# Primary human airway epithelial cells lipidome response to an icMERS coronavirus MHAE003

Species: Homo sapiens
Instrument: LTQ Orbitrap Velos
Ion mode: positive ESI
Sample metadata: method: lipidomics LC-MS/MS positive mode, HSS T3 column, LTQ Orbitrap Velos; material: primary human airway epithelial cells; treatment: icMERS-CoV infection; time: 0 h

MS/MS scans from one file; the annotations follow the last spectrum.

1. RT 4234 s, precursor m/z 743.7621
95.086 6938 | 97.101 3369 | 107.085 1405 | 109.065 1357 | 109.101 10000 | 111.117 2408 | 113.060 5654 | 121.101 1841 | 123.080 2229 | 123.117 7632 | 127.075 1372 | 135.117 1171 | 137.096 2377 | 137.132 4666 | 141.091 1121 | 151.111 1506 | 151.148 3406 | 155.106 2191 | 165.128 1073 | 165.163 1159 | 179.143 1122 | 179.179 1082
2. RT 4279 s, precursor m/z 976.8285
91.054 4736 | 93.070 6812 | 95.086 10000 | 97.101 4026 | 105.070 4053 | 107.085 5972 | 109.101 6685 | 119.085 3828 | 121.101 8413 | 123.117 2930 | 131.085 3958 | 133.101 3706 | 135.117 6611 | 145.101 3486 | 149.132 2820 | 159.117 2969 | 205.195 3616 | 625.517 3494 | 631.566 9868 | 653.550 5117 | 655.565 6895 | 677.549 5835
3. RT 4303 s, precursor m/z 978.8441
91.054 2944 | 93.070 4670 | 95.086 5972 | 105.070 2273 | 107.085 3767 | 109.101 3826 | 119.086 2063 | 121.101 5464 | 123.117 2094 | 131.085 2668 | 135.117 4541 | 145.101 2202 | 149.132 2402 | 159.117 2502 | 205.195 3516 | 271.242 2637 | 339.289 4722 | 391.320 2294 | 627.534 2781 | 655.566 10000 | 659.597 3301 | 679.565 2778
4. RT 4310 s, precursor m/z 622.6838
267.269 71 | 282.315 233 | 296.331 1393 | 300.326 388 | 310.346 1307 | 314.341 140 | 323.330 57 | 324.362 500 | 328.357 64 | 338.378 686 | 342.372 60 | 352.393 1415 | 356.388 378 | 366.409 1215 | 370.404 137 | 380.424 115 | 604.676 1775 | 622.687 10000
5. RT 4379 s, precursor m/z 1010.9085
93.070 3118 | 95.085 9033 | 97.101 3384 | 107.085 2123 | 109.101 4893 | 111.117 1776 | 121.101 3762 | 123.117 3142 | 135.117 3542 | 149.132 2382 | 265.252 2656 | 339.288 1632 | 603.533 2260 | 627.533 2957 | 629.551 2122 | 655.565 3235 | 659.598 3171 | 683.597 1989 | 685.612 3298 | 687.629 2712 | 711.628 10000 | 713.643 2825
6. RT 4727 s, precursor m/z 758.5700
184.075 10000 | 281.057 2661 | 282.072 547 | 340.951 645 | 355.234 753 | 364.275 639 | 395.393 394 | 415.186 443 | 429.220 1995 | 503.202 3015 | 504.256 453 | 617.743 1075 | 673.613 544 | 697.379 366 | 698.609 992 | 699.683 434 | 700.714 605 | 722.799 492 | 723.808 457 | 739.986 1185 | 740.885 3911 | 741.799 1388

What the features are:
1 (743.7621): Best formula C51H98O2 as [M+H]+; not identified further.
Peaks: 179.179 C13H23+ | 179.143 C12H19O+ | 165.163 C12H21+ | 165.128 C11H17O+ | 155.106 C9H15O2+ | 151.148 C11H19+ | 151.111 C10H15O+ | 141.091 C8H13O2+ | 137.132 C10H17+ | 137.096 C9H13O+ | 135.117 C10H15+ | 127.075 C7H11O2+ | 123.117 C9H15+ | 123.080 C8H11O+ | 121.101 C9H13+ | 113.060 C6H9O2+ | 111.117 C8H15+ | 109.101 C8H13+ | 109.065 C7H9O+ | 107.085 C8H11+ | 97.101 C7H13+ | 95.086 C7H11+
2 (976.8285): triacylglycerol; TG 60:8; C63H106O6; [M+NH4]+.
Peaks: 677.549 C45H73O4+ | 655.565 C43H75O4+ | 653.550 C43H73O4+ | 631.566 C41H75O4+ | 625.517 C41H69O4+ | 205.195 C15H25+ | 159.117 C12H15+ | 149.132 C11H17+ | 145.101 C11H13+ | 135.117 C10H15+ | 133.101 C10H13+ | 131.085 C10H11+ | 123.117 C9H15+ | 121.101 C9H13+ | 119.085 C9H11+ | 109.101 C8H13+ | 107.085 C8H11+ | 105.070 C8H9+ | 97.101 C7H13+ | 95.086 C7H11+ | 93.070 C7H9+ | 91.054 C7H7+
3 (978.8441): Level 3: TG 60:7 | C63H108O6 | [M+NH4]+.
Peaks: 679.565 C45H75O4+ | 659.597 C43H79O4+ | 655.566 C43H75O4+ | 627.534 C41H71O4+ | 391.320 C25H43O3+ | 339.289 C21H39O3+ | 271.242 C20H31+ | 205.195 C15H25+ | 159.117 C12H15+ | 149.132 C11H17+ | 145.101 C11H13+ | 135.117 C10H15+ | 131.085 C10H11+ | 123.117 C9H15+ | 121.101 C9H13+ | 119.086 C9H11+ | 109.101 C8H13+ | 107.085 C8H11+ | 105.070 C8H9+ | 95.086 C7H11+ | 93.070 C7H9+ | 91.054 C7H7+
4 (622.6838): Ion C42H88NO+, likely [M+H]+ of C42H87NO; structure open. Estimated probability 0.83.
Peaks: 622.687 precursor | 604.676 C42H86N+ loss of H2O | 380.424 C26H54N+ | 370.404 C24H52NO+ | 366.409 C25H52N+ | 356.388 C23H50NO+ | 352.393 C24H50N+ | 338.378 C23H48N+ | 324.362 C22H46N+ | 314.341 C20H44NO+ | 310.346 C21H44N+ | 300.326 C19H42NO+ | 296.331 C20H42N+ | 282.315 C19H40N+ | 267.269 C18H35O+
5 (1010.9085): Level 3: TG 62:5 | C65H116O6 | [M+NH4]+.
Peaks: 713.643 C47H85O4+ | 711.628 C47H83O4+ | 687.629 C45H83O4+ | 685.612 C45H81O4+ | 683.597 C45H79O4+ | 659.598 C43H79O4+ | 655.565 C43H75O4+ | 629.551 C41H73O4+ | 627.533 C41H71O4+ | 603.533 C39H71O4+ | 339.288 C21H39O3+ | 265.252 C18H33O+ | 149.132 C11H17+ | 135.117 C10H15+ | 123.117 C9H15+ | 121.101 C9H13+ | 111.117 C8H15+ | 109.101 C8H13+ | 107.085 C8H11+ | 97.101 C7H13+ | 95.085 C7H11+ | 93.070 C7H9+
6 (758.5700): PC 34:2, C42H80NO8P, [M+H]+; phosphatidylcholine by its class-specific fragments.
Peaks: 415.186 C20H32O7P+ | 281.057 C13H14O5P+ | 184.075 C12H10NO+
